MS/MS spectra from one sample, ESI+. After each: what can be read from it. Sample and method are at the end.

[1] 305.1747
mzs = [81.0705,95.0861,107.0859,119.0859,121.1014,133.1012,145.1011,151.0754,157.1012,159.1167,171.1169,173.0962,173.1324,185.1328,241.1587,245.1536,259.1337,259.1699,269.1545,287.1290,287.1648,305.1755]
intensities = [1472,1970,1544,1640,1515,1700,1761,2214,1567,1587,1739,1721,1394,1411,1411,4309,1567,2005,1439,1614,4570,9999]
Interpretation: Composition C18H25O4+; not identified further. tR 7.5 min.
Peak assignments: 81.0705: C6H9+; 95.0861: C7H11+; 107.0859: C8H11+ loss of C10H14O4; 119.0859: C9H11+ loss of C9H14O4; 151.0754: C9H11O2+ loss of C9H14O2; 157.1012: C12H13+ loss of C6H12O4; 159.1167: C12H15+ loss of C6H10O4; 171.1169: C13H15+ loss of C5H10O4; 173.0962: C12H13O+ loss of C6H12O3; 173.1324: C13H17+ loss of C5H8O4; 185.1328: C14H17+ loss of C4H8O4; 241.1587: C17H21O+ loss of CH2O2 + H2O; 245.1536: C16H21O2+ loss of C2H4O2; 259.1337: C16H19O3+ loss of C2H6O; 259.1699: C17H23O2+ loss of CH2O2; 269.1545: C18H21O2+ loss of 2 H2O; 287.1648: C18H23O3+ loss of H2O; 305.1755: precursor

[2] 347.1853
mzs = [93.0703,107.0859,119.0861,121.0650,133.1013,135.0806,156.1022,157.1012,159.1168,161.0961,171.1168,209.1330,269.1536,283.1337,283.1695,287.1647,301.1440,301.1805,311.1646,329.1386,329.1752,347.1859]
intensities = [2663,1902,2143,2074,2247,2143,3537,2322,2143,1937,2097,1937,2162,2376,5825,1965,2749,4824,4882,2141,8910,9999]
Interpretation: Composition C20H27O5+; not identified further. tR 7.5 min.
Peak assignments: 93.0703: C7H9+; 107.0859: C8H11+; 119.0861: C9H11+; 121.0650: C8H9O+; 135.0806: C9H11O+; 157.1012: C12H13+ loss of C8H14O5; 159.1168: C12H15+ loss of C8H12O5; 161.0961: C11H13O+ loss of C9H14O4; 171.1168: C13H15+ loss of C7H12O5; 209.1330: C16H17+ loss of C4H10O5; 283.1337: C18H19O3+ loss of C2H8O2; 283.1695: C19H23O2+ loss of CH2O2 + H2O; 287.1647: C18H23O3+ loss of C2H4O2; 301.1440: C18H21O4+ loss of C2H6O; 301.1805: C19H25O3+ loss of CH2O2; 311.1646: C20H23O3+ loss of 2 H2O; 329.1752: C20H25O4+ loss of H2O; 347.1859: precursor

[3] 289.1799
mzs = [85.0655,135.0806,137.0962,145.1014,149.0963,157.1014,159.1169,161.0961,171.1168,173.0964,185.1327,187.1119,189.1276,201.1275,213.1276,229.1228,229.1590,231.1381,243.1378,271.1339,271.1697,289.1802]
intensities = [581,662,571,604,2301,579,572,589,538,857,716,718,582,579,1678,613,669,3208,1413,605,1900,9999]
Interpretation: Composition C18H25O3+; not identified further. tR 7.5 min.
Peak assignments: 85.0655: C5H9O+; 135.0806: C9H11O+ loss of C9H14O2; 137.0962: C9H13O+ loss of C9H12O2; 149.0963: C10H13O+ loss of C8H12O2; 157.1014: C12H13+ loss of C6H12O3; 159.1169: C12H15+ loss of C6H10O3; 161.0961: C11H13O+ loss of C7H12O2; 171.1168: C13H15+ loss of C5H10O3; 173.0964: C12H13O+ loss of C6H12O2; 185.1327: C14H17+ loss of C4H8O3; 187.1119: C13H15O+ loss of C5H10O2; 189.1276: C13H17O+ loss of C5H8O2; 201.1275: C14H17O+ loss of C4H8O2; 213.1276: C15H17O+ loss of C3H8O2; 229.1228: C15H17O2+ loss of C3H8O; 229.1590: C16H21O+ loss of C2H4O2; 231.1381: C15H19O2+ loss of C3H6O; 271.1697: C18H23O2+ loss of H2O; 289.1802: precursor

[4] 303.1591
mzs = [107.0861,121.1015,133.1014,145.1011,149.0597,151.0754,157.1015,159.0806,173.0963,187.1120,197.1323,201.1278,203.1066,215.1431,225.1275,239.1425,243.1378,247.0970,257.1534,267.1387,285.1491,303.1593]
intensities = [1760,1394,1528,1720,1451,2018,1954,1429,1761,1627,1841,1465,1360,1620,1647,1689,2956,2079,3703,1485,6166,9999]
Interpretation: Composition C18H23O4+; not identified further. tR 7.6 min.
Peak assignments: 107.0861: C8H11+ loss of C10H12O4; 149.0597: C9H9O2+ loss of C9H14O2; 151.0754: C9H11O2+ loss of C9H12O2; 157.1015: C12H13+ loss of C6H10O4; 159.0806: C11H11O+ loss of C7H12O3; 173.0963: C12H13O+ loss of C6H10O3; 187.1120: C13H15O+ loss of C5H8O3; 197.1323: C15H17+ loss of C3H6O4; 201.1278: C14H17O+ loss of C4H6O3; 203.1066: C13H15O2+ loss of C5H8O2; 215.1431: C15H19O+ loss of C3H4O3; 225.1275: C16H17O+ loss of C2H6O3; 247.0970: C14H15O4+ loss of C4H8; 267.1387: C18H19O2+ loss of 2 H2O; 285.1491: C18H21O3+ loss of H2O; 303.1593: precursor

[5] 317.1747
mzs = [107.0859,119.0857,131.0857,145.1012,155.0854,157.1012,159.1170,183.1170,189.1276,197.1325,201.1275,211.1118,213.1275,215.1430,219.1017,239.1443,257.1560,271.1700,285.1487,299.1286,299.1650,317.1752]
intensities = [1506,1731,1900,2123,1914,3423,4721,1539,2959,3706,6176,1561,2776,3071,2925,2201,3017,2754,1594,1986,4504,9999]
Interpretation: Composition C19H25O4+; not identified further. tR 7.7 min.
Peak assignments: 107.0859: C8H11+; 119.0857: C9H11+ loss of C10H14O4; 131.0857: C10H11+ loss of C9H14O4; 155.0854: C12H11+ loss of C7H14O4; 157.1012: C12H13+ loss of C7H12O4; 159.1170: C12H15+ loss of C7H10O4; 183.1170: C14H15+ loss of C5H10O4; 189.1276: C13H17O+ loss of C6H8O3; 197.1325: C15H17+ loss of C4H8O4; 201.1275: C14H17O+ loss of C5H8O3; 211.1118: C15H15O+ loss of C4H10O3; 213.1275: C15H17O+ loss of C4H8O3; 215.1430: C15H19O+ loss of C4H6O3; 219.1017: C13H15O3+ loss of C6H10O; 239.1443: C17H19O+ loss of C2H6O3; 271.1700: C18H23O2+ loss of CH2O2; 285.1487: C18H21O3+ loss of CH4O; 299.1650: C19H23O3+ loss of H2O; 317.1752: precursor

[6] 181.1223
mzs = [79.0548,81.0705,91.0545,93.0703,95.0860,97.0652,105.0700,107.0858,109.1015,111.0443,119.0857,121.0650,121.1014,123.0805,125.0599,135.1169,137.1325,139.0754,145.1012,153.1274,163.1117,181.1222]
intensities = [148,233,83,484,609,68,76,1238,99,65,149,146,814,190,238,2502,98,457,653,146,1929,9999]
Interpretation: Level 2: Dihydroactinidiolide | C11H16O2 | [M+H]+ | CC1(C)CCCC2(C)OC(=O)C=C12 No standard was run, so an isomer is possible. Compound class: Benzofurans. tR 7.8 min.
Peak assignments: 79.0548: C6H7+ loss of C5H10O2; 81.0705: C6H9+ loss of C5H8O2; 91.0545: C7H7+ loss of C4H10O2; 93.0703: C7H9+ loss of C4H8O2; 95.0860: C7H11+ loss of C4H6O2; 97.0652: C6H9O+ loss of C5H8O; 105.0700: C8H9+ loss of C3H8O2; 107.0858: C8H11+ loss of C3H6O2; 109.1015: C8H13+ loss of C3H4O2; 111.0443: C6H7O2+ loss of C5H10; 119.0857: C9H11+ loss of C2H6O2; 121.0650: C8H9O+ loss of C3H8O; 123.0805: C8H11O+ loss of C3H6O; 125.0599: C7H9O2+ loss of C4H8; 135.1169: C10H15+ loss of CH2O2; 137.1325: C10H17+ loss of CO2; 139.0754: C8H11O2+ loss of C3H6; 153.1274: C10H17O+ loss of CO; 163.1117: C11H15O+ loss of H2O; 181.1222: precursor

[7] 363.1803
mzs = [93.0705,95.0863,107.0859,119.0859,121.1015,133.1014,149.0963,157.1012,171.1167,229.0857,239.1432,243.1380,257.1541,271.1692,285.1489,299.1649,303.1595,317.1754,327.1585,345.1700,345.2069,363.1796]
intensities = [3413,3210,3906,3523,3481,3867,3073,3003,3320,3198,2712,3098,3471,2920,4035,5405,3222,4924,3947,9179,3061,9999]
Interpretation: Composition C20H27O6+; not identified further. tR 7.8 min.
Peak assignments: 93.0705: C7H9+; 95.0863: C7H11+; 107.0859: C8H11+; 119.0859: C9H11+; 149.0963: C10H13O+; 157.1012: C12H13+; 171.1167: C13H15+ loss of C7H12O6; 239.1432: C17H19O+ loss of C3H8O5; 243.1380: C16H19O2+ loss of C4H8O4; 257.1541: C17H21O2+ loss of C3H6O4; 285.1489: C18H21O3+ loss of C2H6O3; 299.1649: C19H23O3+ loss of CH2O2 + H2O; 303.1595: C18H23O4+ loss of C2H4O2; 317.1754: C19H25O4+ loss of CH2O2; 345.1700: C20H25O5+ loss of H2O; 363.1796: precursor

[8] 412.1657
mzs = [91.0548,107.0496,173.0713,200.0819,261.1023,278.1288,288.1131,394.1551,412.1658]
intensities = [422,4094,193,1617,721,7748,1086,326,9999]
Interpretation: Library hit: Coelenteramide; C25H21N3O3; [M+H]+; O=C(Cc1ccc(O)cc1)Nc1ncc(-c2ccc(O)cc2)nc1Cc1ccccc1. tR 8.0 min.
Peak assignments: 91.0548: C7H7+ benzyl/tropylium; 107.0496: C7H7O+ hydroxybenzyl; 200.0819: C11H10N3O+; 261.1023: C17H13N2O+ (piece *c1ncc(-c2ccc(O)cc2)nc1Cc1ccccc1); 278.1288: C17H16N3O+ (piece *Nc1ncc(-c2ccc(O)cc2)nc1Cc1ccccc1); 394.1551: C25H20N3O2+ loss of H2O; 412.1658: precursor

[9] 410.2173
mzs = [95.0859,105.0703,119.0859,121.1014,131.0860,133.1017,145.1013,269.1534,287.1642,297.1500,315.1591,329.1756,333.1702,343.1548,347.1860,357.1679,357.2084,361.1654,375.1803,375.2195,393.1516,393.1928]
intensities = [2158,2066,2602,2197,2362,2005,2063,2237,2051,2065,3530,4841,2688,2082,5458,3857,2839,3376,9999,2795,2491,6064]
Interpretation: Likely formula C21H28O7 ([M+NH4]+, ion C21H32NO7+). tR 8.0 min.
Peak assignments: 95.0859: C7H11+; 105.0703: C8H9+; 119.0859: C9H11+; 131.0860: C10H11+; 297.1500: C19H21O3+ loss of C2H11NO4; 329.1756: C20H25O4+ loss of CH7NO3; 333.1702: C19H25O5+ loss of C2H7NO2; 343.1548: C20H23O5+ loss of CH9NO2; 347.1860: C20H27O5+ loss of CH5NO2; 361.1654: C20H25O6+ loss of CH7NO; 375.1803: C21H27O6+ loss of H2O + NH3; 393.1928: C21H29O7+ loss of NH3

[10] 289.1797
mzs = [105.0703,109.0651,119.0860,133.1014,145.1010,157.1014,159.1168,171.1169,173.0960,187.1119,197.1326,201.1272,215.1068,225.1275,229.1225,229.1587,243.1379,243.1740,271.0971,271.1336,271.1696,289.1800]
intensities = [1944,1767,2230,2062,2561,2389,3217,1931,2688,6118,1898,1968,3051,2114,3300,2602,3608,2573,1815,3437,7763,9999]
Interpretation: Composition C18H25O3+; not identified further. tR 8.3 min.
Peak assignments: 105.0703: C8H9+ loss of C10H16O3; 109.0651: C7H9O+ loss of C11H16O2; 119.0860: C9H11+ loss of C9H14O3; 157.1014: C12H13+ loss of C6H12O3; 159.1168: C12H15+ loss of C6H10O3; 171.1169: C13H15+ loss of C5H10O3; 173.0960: C12H13O+ loss of C6H12O2; 187.1119: C13H15O+ loss of C5H10O2; 197.1326: C15H17+ loss of C3H8O3; 201.1272: C14H17O+ loss of C4H8O2; 215.1068: C14H15O2+ loss of C4H10O; 225.1275: C16H17O+ loss of C2H8O2; 229.1225: C15H17O2+ loss of C3H8O; 229.1587: C16H21O+ loss of C2H4O2; 243.1379: C16H19O2+ loss of C2H6O; 271.1696: C18H23O2+ loss of H2O; 289.1800: precursor

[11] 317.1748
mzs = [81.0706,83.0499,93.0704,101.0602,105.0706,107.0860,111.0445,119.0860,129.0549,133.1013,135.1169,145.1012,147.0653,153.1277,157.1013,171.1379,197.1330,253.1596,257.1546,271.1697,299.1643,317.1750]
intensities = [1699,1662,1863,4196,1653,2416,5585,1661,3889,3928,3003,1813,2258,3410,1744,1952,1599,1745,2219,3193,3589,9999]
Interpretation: Composition C19H25O4+; not identified further. tR 8.5 min.
Peak assignments: 81.0706: C6H9+; 83.0499: C5H7O+; 93.0704: C7H9+; 101.0602: C5H9O2+; 105.0706: C8H9+; 107.0860: C8H11+; 111.0445: C6H7O2+; 119.0860: C9H11+ loss of C10H14O4; 129.0549: C6H9O3+ loss of C13H16O; 135.1169: C10H15+ loss of C9H10O4; 147.0653: C6H11O4+ loss of C13H14; 153.1277: C10H17O+ loss of C9H8O3; 157.1013: C12H13+ loss of C7H12O4; 171.1379: C10H19O2+ loss of C9H6O2; 197.1330: C15H17+ loss of C4H8O4; 253.1596: C18H21O+ loss of CH2O2 + H2O; 257.1546: C17H21O2+ loss of C2H4O2; 271.1697: C18H23O2+ loss of CH2O2; 299.1643: C19H23O3+ loss of H2O; 317.1750: precursor

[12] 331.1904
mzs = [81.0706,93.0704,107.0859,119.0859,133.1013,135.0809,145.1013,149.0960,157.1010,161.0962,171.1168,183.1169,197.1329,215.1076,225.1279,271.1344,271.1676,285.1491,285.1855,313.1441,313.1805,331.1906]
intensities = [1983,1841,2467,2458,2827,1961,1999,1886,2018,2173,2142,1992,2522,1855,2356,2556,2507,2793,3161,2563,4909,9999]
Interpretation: Composition C20H27O4+; not identified further. tR 8.5 min.
Peak assignments: 81.0706: C6H9+; 93.0704: C7H9+; 107.0859: C8H11+; 119.0859: C9H11+; 135.0809: C9H11O+ loss of C11H16O3; 149.0960: C10H13O+ loss of C10H14O3; 157.1010: C12H13+ loss of C8H14O4; 161.0962: C11H13O+ loss of C9H14O3; 171.1168: C13H15+ loss of C7H12O4; 183.1169: C14H15+ loss of C6H12O4; 197.1329: C15H17+ loss of C5H10O4; 215.1076: C14H15O2+ loss of C6H12O2; 225.1279: C16H17O+ loss of C4H10O3; 271.1344: C17H19O3+ loss of C3H8O; 285.1491: C18H21O3+ loss of C2H6O; 285.1855: C19H25O2+ loss of CH2O2; 313.1805: C20H25O3+ loss of H2O; 331.1906: precursor

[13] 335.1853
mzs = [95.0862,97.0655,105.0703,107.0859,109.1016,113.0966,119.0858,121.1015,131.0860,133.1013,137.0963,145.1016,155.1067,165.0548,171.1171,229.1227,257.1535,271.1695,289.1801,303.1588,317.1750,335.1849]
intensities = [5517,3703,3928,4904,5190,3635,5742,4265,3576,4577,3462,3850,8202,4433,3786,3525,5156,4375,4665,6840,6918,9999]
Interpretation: Composition C19H27O5+; not identified further. tR 8.6 min.
Peak assignments: 95.0862: C7H11+; 97.0655: C6H9O+; 105.0703: C8H9+; 107.0859: C8H11+; 109.1016: C8H13+; 113.0966: C7H13O+; 119.0858: C9H11+; 131.0860: C10H11+; 137.0963: C9H13O+ loss of C10H14O4; 155.1067: C9H15O2+ loss of C10H12O3; 165.0548: C9H9O3+ loss of C10H18O2; 171.1171: C13H15+ loss of C6H12O5; 229.1227: C15H17O2+ loss of C4H10O3; 271.1695: C18H23O2+ loss of CH2O2 + H2O; 289.1801: C18H25O3+ loss of CH2O2; 317.1750: C19H25O4+ loss of H2O; 335.1849: precursor

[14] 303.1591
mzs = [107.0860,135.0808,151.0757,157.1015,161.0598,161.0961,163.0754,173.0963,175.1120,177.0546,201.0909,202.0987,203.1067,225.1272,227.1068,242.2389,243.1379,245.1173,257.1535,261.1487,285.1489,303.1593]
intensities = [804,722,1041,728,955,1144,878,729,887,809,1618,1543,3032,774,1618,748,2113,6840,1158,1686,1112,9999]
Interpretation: Composition C18H23O4+; not identified further. tR 8.8 min.
Peak assignments: 107.0860: C8H11+ loss of C10H12O4; 135.0808: C9H11O+ loss of C9H12O3; 151.0757: C9H11O2+ loss of C9H12O2; 157.1015: C12H13+ loss of C6H10O4; 161.0598: C10H9O2+ loss of C8H14O2; 161.0961: C11H13O+ loss of C7H10O3; 163.0754: C10H11O2+ loss of C8H12O2; 173.0963: C12H13O+ loss of C6H10O3; 175.1120: C12H15O+ loss of C6H8O3; 177.0546: C10H9O3+ loss of C8H14O; 201.0909: C13H13O2+ loss of C5H10O2; 202.0987: C13H14O2+•; 203.1067: C13H15O2+ loss of C5H8O2; 225.1272: C16H17O+ loss of C2H6O3; 227.1068: C15H15O2+ loss of C3H8O2; 243.1379: C16H19O2+ loss of C2H4O2; 245.1173: C15H17O3+ loss of C3H6O; 261.1487: C16H21O3+ loss of C2H2O; 285.1489: C18H21O3+ loss of H2O; 303.1593: precursor

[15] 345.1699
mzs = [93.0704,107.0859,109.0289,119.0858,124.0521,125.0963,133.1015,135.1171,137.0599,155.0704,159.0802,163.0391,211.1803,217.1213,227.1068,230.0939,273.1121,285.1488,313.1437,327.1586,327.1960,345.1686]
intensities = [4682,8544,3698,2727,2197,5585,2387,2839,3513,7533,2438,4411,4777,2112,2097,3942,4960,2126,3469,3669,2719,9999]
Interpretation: No annotation. tR 8.8 min.

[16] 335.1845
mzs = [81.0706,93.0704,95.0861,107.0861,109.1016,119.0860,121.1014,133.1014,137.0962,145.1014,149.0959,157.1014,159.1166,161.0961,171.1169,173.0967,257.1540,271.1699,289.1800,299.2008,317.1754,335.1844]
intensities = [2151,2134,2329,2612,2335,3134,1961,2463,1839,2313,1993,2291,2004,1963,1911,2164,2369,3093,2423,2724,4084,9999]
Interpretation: Unknown. tR 8.9 min.

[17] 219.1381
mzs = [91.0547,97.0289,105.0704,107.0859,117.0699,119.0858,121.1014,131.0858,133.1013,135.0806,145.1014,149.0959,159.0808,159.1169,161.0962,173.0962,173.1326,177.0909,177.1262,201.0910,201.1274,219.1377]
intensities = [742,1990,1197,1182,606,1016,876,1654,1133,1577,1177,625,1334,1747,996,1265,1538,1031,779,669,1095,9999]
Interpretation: Composition C14H19O2+; not identified further. tR 9.0 min.
Peak assignments: 91.0547: C7H7+ loss of C7H12O2; 97.0289: C5H5O2+ loss of C9H14; 105.0704: C8H9+ loss of C6H10O2; 107.0859: C8H11+ loss of C6H8O2; 117.0699: C9H9+ loss of C5H10O2; 119.0858: C9H11+ loss of C5H8O2; 131.0858: C10H11+ loss of C4H8O2; 135.0806: C9H11O+ loss of C5H8O; 149.0959: C10H13O+ loss of C4H6O; 159.0808: C11H11O+ loss of C3H8O; 159.1169: C12H15+ loss of C2H4O2; 161.0962: C11H13O+ loss of C3H6O; 173.0962: C12H13O+ loss of C2H6O; 173.1326: C13H17+ loss of CH2O2; 177.0909: C11H13O2+ loss of C3H6; 201.1274: C14H17O+ loss of H2O; 219.1377: precursor

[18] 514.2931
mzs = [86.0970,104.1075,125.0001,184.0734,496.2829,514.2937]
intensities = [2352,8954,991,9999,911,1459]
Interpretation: [M+H]+ of LPC 18:5, C26H44NO7P (rule-based lipid annotation). tR 9.4 min.
Peak assignments: 86.0970: C5H12N+; 104.1075: C5H14NO+; 125.0001: C2H6O4P+; 184.0734: C5H15NO4P+; 496.2829: C26H43NO6P+ loss of H2O; 514.2937: precursor

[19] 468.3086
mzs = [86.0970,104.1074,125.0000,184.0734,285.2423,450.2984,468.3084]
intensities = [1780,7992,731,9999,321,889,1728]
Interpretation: Fragments are those of a lysophosphatidylcholine. Mass fits LPC 14:0, C22H46NO7P, as [M+H]+. tR 9.6 min.
Peak assignments: 86.0970: C5H12N+; 104.1074: C5H14NO+; 125.0000: C2H6O4P+; 184.0734: C5H15NO4P+; 450.2984: C22H45NO6P+ loss of H2O; 468.3084: precursor

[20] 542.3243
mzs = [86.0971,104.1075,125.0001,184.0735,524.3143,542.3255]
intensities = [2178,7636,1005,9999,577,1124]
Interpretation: Level 3: LPC 20:5 | C28H48NO7P | [M+H]+. Double-bond position and branching are not determined. tR 9.8 min.
Peak assignments: 86.0971: C5H12N+; 104.1075: C5H14NO+; 125.0001: C2H6O4P+; 184.0735: C5H15NO4P+; 524.3143: C28H47NO6P+ loss of H2O; 542.3255: precursor

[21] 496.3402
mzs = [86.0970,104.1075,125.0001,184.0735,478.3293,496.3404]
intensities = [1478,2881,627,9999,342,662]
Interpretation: Level 3: LPC 16:0 | C24H50NO7P | [M+H]+. The spectrum gives chain length, not branching or attachment site. tR 10.1 min.
Peak assignments: 86.0970: C5H12N+; 104.1075: C5H14NO+; 125.0001: C2H6O4P+; 184.0735: C5H15NO4P+; 496.3404: precursor

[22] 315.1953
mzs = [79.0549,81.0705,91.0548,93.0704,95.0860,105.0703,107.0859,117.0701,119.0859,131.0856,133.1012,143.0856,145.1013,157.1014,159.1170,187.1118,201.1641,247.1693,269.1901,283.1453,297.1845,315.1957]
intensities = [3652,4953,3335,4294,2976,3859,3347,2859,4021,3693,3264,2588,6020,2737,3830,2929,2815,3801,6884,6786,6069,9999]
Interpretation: Composition C20H27O3+; not identified further. tR 10.2 min.
Peak assignments: 79.0549: C6H7+; 81.0705: C6H9+; 91.0548: C7H7+; 93.0704: C7H9+; 95.0860: C7H11+; 105.0703: C8H9+; 107.0859: C8H11+; 117.0701: C9H9+ loss of C11H18O3; 119.0859: C9H11+ loss of C11H16O3; 131.0856: C10H11+ loss of C10H16O3; 143.0856: C11H11+ loss of C9H16O3; 157.1014: C12H13+ loss of C8H14O3; 159.1170: C12H15+ loss of C8H12O3; 187.1118: C13H15O+ loss of C7H12O2; 201.1641: C15H21+ loss of C5H6O3; 247.1693: C16H23O2+ loss of C4H4O; 269.1901: C19H25O+ loss of CH2O2; 315.1957: precursor
Possible structures for C20H28O4 [M+H-H2O]+ (probability): 9-acetyloxyoctadec-10-en-12,14-diynoic acid, CCCC#CC#CC=CC(CCCCCCCC(=O)O)OC(C)=O 0.07; other 0.93

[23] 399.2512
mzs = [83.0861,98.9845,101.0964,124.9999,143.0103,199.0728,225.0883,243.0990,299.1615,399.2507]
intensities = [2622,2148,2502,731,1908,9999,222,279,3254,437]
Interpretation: Best structure, with high confidence: Tri(butoxyethyl)phosphate, CCCCOCCOP(=O)(OCCOCCCC)OCCOCCCC (C18H39O7P, [M+H]+). Class: Organic phosphoric acids and derivatives. tR 10.4 min.
Peak assignments: 83.0861: C6H11+; 98.9845: H4O4P+; 101.0964: C6H13O+ (piece *CCOCCCC); 124.9999: C2H6O4P+; 143.0103: C2H8O5P+; 199.0728: C6H16O5P+; 399.2507: precursor
Possible structures for C18H39O7P [M+H]+ (probability): Tri(butoxyethyl)phosphate, CCCCOCCOP(=O)(OCCOCCCC)OCCOCCCC 0.90; other 0.10

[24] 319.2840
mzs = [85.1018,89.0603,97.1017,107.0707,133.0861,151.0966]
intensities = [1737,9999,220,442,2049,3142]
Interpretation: Level 2: Triethylene Glycol Monododecyl Ether | C18H38O4 | [M+H]+ | CCCCCCCCCCCCOCCOCCOCCO Chain isomers are possible. tR 10.9 min.
Peak assignments: 85.1018: C6H13+; 97.1017: C7H13+; 107.0707: C4H11O3+; 151.0966: C6H15O4+ loss of C12H24

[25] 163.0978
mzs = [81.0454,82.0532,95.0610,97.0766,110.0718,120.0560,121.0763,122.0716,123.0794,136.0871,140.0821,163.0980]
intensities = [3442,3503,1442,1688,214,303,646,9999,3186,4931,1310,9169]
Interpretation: Composition C8H11N4+; not identified further. tR 11.2 min.
Peak assignments: 81.0454: C4H5N2+ loss of C4H6N2; 95.0610: C5H7N2+ loss of C3H4N2; 97.0766: C5H9N2+ loss of C3H2N2; 121.0763: C7H9N2+ loss of CH2N2; 122.0716: C6H8N3+ loss of C2H3N; 123.0794: C6H9N3+•; 136.0871: C7H10N3+ loss of HCN; 163.0980: precursor

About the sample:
Source given for the study: environmental samples
MS platform: Q Exactive
Preparation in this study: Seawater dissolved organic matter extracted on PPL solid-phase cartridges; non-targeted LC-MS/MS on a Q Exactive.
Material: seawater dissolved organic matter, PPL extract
Extract: PPL solid-phase extraction
Setting: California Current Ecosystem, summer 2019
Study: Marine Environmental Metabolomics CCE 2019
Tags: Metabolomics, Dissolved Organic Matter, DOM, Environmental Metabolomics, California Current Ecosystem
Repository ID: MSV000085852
